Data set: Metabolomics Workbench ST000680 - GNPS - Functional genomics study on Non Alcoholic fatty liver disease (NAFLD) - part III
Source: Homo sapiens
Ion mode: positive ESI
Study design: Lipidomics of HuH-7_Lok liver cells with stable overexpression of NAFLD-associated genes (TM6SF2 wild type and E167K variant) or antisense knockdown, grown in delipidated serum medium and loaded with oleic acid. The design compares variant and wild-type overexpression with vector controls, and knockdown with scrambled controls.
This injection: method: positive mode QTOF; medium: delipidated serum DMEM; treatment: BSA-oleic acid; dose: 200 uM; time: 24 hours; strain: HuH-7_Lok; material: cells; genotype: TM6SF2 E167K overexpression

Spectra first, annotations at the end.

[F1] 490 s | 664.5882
629.551 [100][C41H73O4+ loss of H2O + NH3] 339.290 [68][C21H39O3+] 365.306 [63][C23H41O3+] 647.563 [31][C41H75O5+ loss of NH3] 664.590 [20][C41H78NO5+ precursor] 291.270 [6][C20H35O+] 367.322 [4][C23H43O3+] 273.258 [4][C20H33+] 265.254 [3] 555.515 [3]
337.276 [3]
[F2] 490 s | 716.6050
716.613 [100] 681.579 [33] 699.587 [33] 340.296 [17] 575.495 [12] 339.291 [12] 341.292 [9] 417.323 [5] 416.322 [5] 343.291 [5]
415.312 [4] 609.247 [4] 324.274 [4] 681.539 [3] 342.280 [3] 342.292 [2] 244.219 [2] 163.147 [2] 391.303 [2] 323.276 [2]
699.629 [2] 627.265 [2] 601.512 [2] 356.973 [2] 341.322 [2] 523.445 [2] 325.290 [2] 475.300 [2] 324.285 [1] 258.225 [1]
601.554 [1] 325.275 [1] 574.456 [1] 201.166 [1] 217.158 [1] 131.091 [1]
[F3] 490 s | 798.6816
780.675 [100][C47H90NO7+ loss of H2O] 618.620 [40][C41H80NO2+ loss of C6H12O6] 600.605 [13][C41H78NO+ loss of C6H14O7] 264.271 [12] 250.253 [12][C17H32N+] 391.284 [9][C24H39O4+] 636.631 [6][C41H82NO3+ loss of C6H10O5] 657.580 [6] 184.075 [5][C12H10NO+] 739.495 [4]
636.652 [4] 739.566 [3] 588.613 [3] 739.463 [3] 238.253 [2] 657.630 [2]

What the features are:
F1 (664.5882): Fragments are those of a diacylglycerol. Mass fits DG 18:1_20:2, C41H74O5, as [M+NH4]+.
F2 (716.6050): Unassigned.
F3 (798.6816): Ion C47H92NO8+, likely [M+H]+ of C47H91NO8; structure open.
